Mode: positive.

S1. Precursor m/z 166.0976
top, above 70% of base peak: 124.087 [C6H10N3+]. mid, 10-30%: 150.055 94.065 [C6H8N+] 83.060 [C4H7N2+]. low, below 10%: 125.090 67.054 [C5H7+] 122.060 [C7H8NO+] 107.060 [C6H7N2+] 123.044 106.065 53.039 84.044 81.070 125.071.
Call: Likely formula C8H11N3O ([M+H]+, ion C8H12N3O+). Estimated probability 1.00. Elutes at 3.9 min.

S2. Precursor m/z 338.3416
top, above 70% of base peak: 69.070 [C5H9+] 55.055 [C4H7+] 57.070 [C4H9+]. high, 30-70%: 83.086 [C6H11+] 81.070 [C6H9+] 71.086 [C5H11+] 67.054 [C5H7+]. mid, 10-30%: 79.054 [C6H7+] 95.086 [C7H11+] 93.070 [C7H9+] 89.060 133.065 97.101 [C7H13+] 97.065 [C6H9O+].
Call: Composition C22H44NO+; not identified further. Likely class: Fatty Acyls. Estimated probability 1.00. Elutes at 3.9 min.

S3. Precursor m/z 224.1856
top, above 70% of base peak: 57.070 [C4H9+ from *CCCC]. high, 30-70%: 89.060 [C4H9O2+ from *CCOCCO] 55.055 [C4H7+] 149.023. mid, 10-30%: 67.054 [C5H7+] 81.070 [C6H9+] 79.054 [C6H7+] 95.086 [C7H11+] 93.070 [C7H9+] 69.070 [C5H9+] 91.054 [C7H7+] 121.028 83.086 [C6H11+]. low, below 10%: 107.086 [C8H11+].
Call: Triethylene glycol monobutyl ether, CCCCOCCOCCOCCO; C10H22O4, [M+NH4]+. No standard was run. Likely class: Organooxygen compounds. Estimated probability 0.93. Elutes at 3.8 min.
Structure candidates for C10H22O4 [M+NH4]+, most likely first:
- Triethylene glycol monobutyl ether, CCCCOCCOCCOCCO, p=93%
- not listed, p=7%

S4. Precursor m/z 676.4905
top, above 70% of base peak: 67.054 [C5H7+] 57.070 [C4H9+] 81.070 [C6H9+] 55.055 [C4H7+] 69.070 [C5H9+]. high, 30-70%: 95.086 [C7H11+] 71.086 [C5H11+] 79.054 [C6H7+] 93.070 [C7H9+]. mid, 10-30%: 83.085 [C6H11+] 91.054 109.101 [C8H13+] 107.085 [C8H11+] 53.003.
Call: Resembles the [M+H]+ spectrum of PE 34:1 (m/z 718.5381); the precursor differs by -C3H6. Likely C36H70NO8P, observed as [M+H]+. The formula is firmer than the structure. Elutes at 3.9 min.

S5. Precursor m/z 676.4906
top, above 70% of base peak: 67.054 [C5H7+] 81.070 [C6H9+] 57.070 [C4H9+] 55.055 [C4H7+]. high, 30-70%: 69.070 [C5H9+] 95.086 [C7H11+] 93.070 [C7H9+] 79.054 [C6H7+] 71.086 [C5H11+]. mid, 10-30%: 83.086 [C6H11+] 107.086 [C8H11+] 91.054 109.101 [C8H13+] 53.003.
Call: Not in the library, but it fragments like PE 34:1 offset by -42.0470 = -C3H6. So [M+H]+ of C36H70NO8P. The link is tentative. Elutes at 4.1 min.

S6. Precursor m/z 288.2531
top, above 70% of base peak: 69.070 [C5H9+]. mid, 10-30%: 88.076 [C4H10NO+] 70.065 [C4H8N+] 55.055 [C4H7+] 106.086 [C4H12NO2+] 57.070 [C4H9+]. low, below 10%: 70.073 67.054 [C5H7+] 83.086 [C6H11+] 53.003 [C3HO+] 95.086 [C7H11+] 71.086 [C5H11+] 81.070 111.117.
Call: Composition C16H34NO3+; not identified further. Estimated probability 1.00. Elutes at 3.9 min.

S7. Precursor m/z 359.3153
top, above 70% of base peak: 57.070 [C4H9+]. high, 30-70%: 105.034 67.054 [C5H7+] 71.086 [C5H11+] 81.070 [C6H9+] 95.086 [C7H11+]. mid, 10-30%: 55.055 [C4H7+] 69.070 [C5H9+]. low, below 10%: 79.054 [C6H7+] 83.086 [C6H11+] 57.034 [C3H5O+] 85.101 [C6H13+] 129.018 93.070 [C7H9+].
Call: Tentative: MG 18:0 (C21H42O4, [M+H]+). Belongs to monoacylglycerol. Elutes at 3.9 min.

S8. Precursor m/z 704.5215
top, above 70% of base peak: 67.054 [C5H7+] 55.055 [C4H7+] 57.070 [C4H9+] 81.070 [C6H9+] 69.070 [C5H9+]. high, 30-70%: 95.086 [C7H11+] 79.054 [C6H7+] 93.070 [C7H9+] 71.086 [C5H11+]. mid, 10-30%: 83.086 [C6H11+] 109.101 [C8H13+] 91.054 [C7H7+] 107.086 [C8H11+] 85.101 [C6H13+].
Call: Composition C38H75NO8P+; not identified further. Likely class: Glycerophospholipids. Estimated probability 1.00. Elutes at 3.7 min.

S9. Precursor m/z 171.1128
top, above 70% of base peak: 125.107 [C7H13N2+]. high, 30-70%: 72.044 [C3H6NO+] 134.060. mid, 10-30%: 55.055 [C4H7+] 83.086 [C6H11+] 69.070 [C5H9+] 108.081 [C7H10N+] 89.071 [C3H9N2O+]. low, below 10%: 93.057 126.111 84.081 [C5H10N+] 81.070 [C6H9+] 152.071 67.054 [C5H7+].
Call: Composition C8H15N2O2+; not identified further. Likely class: Carboxylic acids and derivatives. Estimated probability 1.00. Elutes at 4.0 min.

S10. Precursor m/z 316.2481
top, above 70% of base peak: 116.071 [C5H10NO2+]. high, 30-70%: 70.065 [C4H8N+] 72.044 88.076 [C4H10NO+]. mid, 10-30%: 106.086. low, below 10%: 57.070 [C4H9+] 67.054 [C5H7+] 81.070 [C6H9+] 117.074 95.086 [C7H11+] 55.055 [C4H7+] 69.070 [C5H9+] 105.034 71.086 [C5H11+].
Call: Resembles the [M+H]+ spectrum of aminoadipic-acid-C12:0 (CCCCCCCCCCCC(=O)NC(CCCC(=O)O)C(=O)O, m/z 344.2431); the precursor differs by -CO. Likely C17H33NO4, observed as [M+H]+. The formula is firmer than the structure. Elutes at 3.8 min.

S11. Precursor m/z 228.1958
top, above 70% of base peak: 67.054 [C5H7+] 81.070 [C6H9+] 95.086 [C7H11+] 55.055 [C4H7+]. high, 30-70%: 69.070 [C5H9+]. mid, 10-30%: 109.101 [C8H13+] 79.054 [C6H7+] 93.070 [C7H9+] 107.086 [C8H11+] 57.070 [C4H9+] 83.086 [C6H11+] 91.054 [C7H7+] 82.065 [C5H8N+] 105.070 [C8H9+].
Call: Composition C13H26NO2+; not identified further. Estimated probability 1.00. Elutes at 4.0 min.
Structure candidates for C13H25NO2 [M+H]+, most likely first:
- 13-aminotridec-8-enoic acid, NCCCCC=CCCCCCCC(=O)O, p=23%
- 12-oxotridecanamide, CC(=O)CCCCCCCCCCC(N)=O, p=17%
- not listed, p=60%

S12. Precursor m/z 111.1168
top, above 70% of base peak: 69.070 [C5H9+]. high, 30-70%: 55.055 [C4H7+]. mid, 10-30%: 70.040. low, below 10%: 53.003 70.073 67.054 [C5H7+] 57.070 83.086 53.039 95.060 56.058 53.998 81.070.
Call: Composition C8H15+; not identified further. Estimated probability 1.00. Elutes at 3.8 min.

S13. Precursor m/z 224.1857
top, above 70% of base peak: 57.070 [C4H9+ from *CCCC] 89.060 [C4H9O2+ from *CCOCCO]. high, 30-70%: 55.055 [C4H7+] 149.023 81.070 [C6H9+]. mid, 10-30%: 67.054 [C5H7+] 95.086 [C7H11+] 79.054 [C6H7+] 93.070 [C7H9+] 69.070 [C5H9+] 91.054 [C7H7+] 107.086 [C8H11+] 87.044 [C4H7O2+] 121.029.
Call: Triethylene glycol monobutyl ether, CCCCOCCOCCOCCO; C10H22O4, [M+NH4]+. No standard was run. Likely class: Organooxygen compounds. Estimated probability 0.93. Elutes at 4.0 min.
Structure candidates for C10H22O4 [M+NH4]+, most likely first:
- Triethylene glycol monobutyl ether, CCCCOCCOCCOCCO, p=93%
- not listed, p=7%

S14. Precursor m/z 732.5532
top, above 70% of base peak: 67.054 [C5H7+] 55.055 [C4H7+] 81.070 [C6H9+] 57.070 [C4H9+] 69.070 [C5H9+]. high, 30-70%: 95.086 [C7H11+] 79.054 [C6H7+]. mid, 10-30%: 71.086 [C5H11+] 83.086 [C6H11+] 93.070 [C7H9+] 109.101 [C8H13+] 53.003 [C3HO+] 107.086 [C8H11+]. low, below 10%: 91.054 [C7H7+].
Call: Composition C40H79NO8P+; not identified further. Estimated probability 0.91. Elutes at 3.9 min.

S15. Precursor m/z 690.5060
top, above 70% of base peak: 67.054 [C5H7+] 57.070 [C4H9+] 55.055 [C4H7+] 81.070 [C6H9+] 69.070 [C5H9+]. high, 30-70%: 95.086 [C7H11+] 79.054 [C6H7+] 93.070 [C7H9+] 71.086 [C5H11+]. mid, 10-30%: 83.086 [C6H11+] 109.101 [C8H13+] 107.086 [C8H11+] 91.054 [C7H7+]. low, below 10%: 53.003 [C3HO+].
Call: Composition C37H73NO8P+; not identified further. Estimated probability 1.00. Elutes at 3.7 min.

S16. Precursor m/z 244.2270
top, above 70% of base peak: 62.060 [C2H8NO+] 57.070 [C4H9+]. high, 30-70%: 55.055 [C4H7+] 95.086 [C7H11+] 67.054 [C5H7+] 81.070 [C6H9+]. mid, 10-30%: 69.070 [C5H9+] 142.159 [C9H20N+] 100.112 [C6H14N+] 71.086 [C5H11+] 79.054 [C6H7+] 83.086 [C6H11+] 109.101 [C8H13+] 107.086 [C8H11+].
Call: N-acylethanolamine; NAE 12:0; C14H29NO2; [M+H]+. Elutes at 4.0 min.

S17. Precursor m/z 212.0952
top, above 70% of base peak: 72.081 [C4H10N+] 123.011 [C3H7O3S+] 58.065 [C3H8N+]. high, 30-70%: 90.091 [C4H12NO+] 53.039 [C4H5+]. mid, 10-30%: 88.076 [C4H10NO+] 59.049 [C3H7O+] 98.984 168.069 [C5H14NO3S+] 212.095 [C7H18NO4S+ (precursor)] 55.055 [C4H7+] 81.070 [C6H9+] 67.054 [C5H7+] 95.049 [C6H7O+].
Call: Composition C7H18NO4S+; not identified further. Estimated probability 1.00. Elutes at 4.0 min.
Structure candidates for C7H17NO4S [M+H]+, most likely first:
- C[N+](C)(CCO)CCCS(=O)(=O)[O-], p=30%
- not listed, p=70%

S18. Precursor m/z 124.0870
top, above 70% of base peak: 124.087 [C6H10N3+ (precursor)]. high, 30-70%: 83.060 [C4H7N2+]. mid, 10-30%: 84.044 80.050 [C5H6N+]. low, below 10%: 81.070 96.044 107.060 [C6H7N2+] 79.054 64.927 67.054 [C5H7+] 55.055 [C4H7+] 53.039 [C4H5+] 69.070 [C5H9+] 100.024.
Call: Composition C6H10N3+; not identified further. Estimated probability 0.94. Elutes at 4.1 min.

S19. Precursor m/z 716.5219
top, above 70% of base peak: 67.054 [C5H7+] 81.070 [C6H9+] 55.055 [C4H7+]. high, 30-70%: 69.070 [C5H9+] 95.086 [C7H11+] 57.070 [C4H9+] 79.054 [C6H7+] 93.070 [C7H9+]. mid, 10-30%: 83.086 [C6H11+] 91.054 [C7H7+] 71.086 [C5H11+] 107.086 [C8H11+] 109.101 [C8H13+]. low, below 10%: 53.039 [C4H5+].
Call: Composition C39H75NO8P+; not identified further. Likely class: Glycerophospholipids. Estimated probability 0.97. Elutes at 4.0 min.

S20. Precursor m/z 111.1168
top, above 70% of base peak: 69.070 [C5H9+]. high, 30-70%: 55.055 [C4H7+]. mid, 10-30%: 70.040. low, below 10%: 53.003 70.073 67.054 [C5H7+] 57.070 [C4H9+] 95.060 83.086 56.058 53.039 81.070 83.060.
Call: Composition C8H15+; not identified further. Estimated probability 1.00. Elutes at 4.0 min.

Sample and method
Species: Escherichia coli
Instrument: Exactive (Thermo Scientific)
Study: MetaboLights MTBLS464 - GNPS Untargeted Metabolomics To Ascertain Antibiotic Modes of Action
Keywords: Escherichia coli
MassIVE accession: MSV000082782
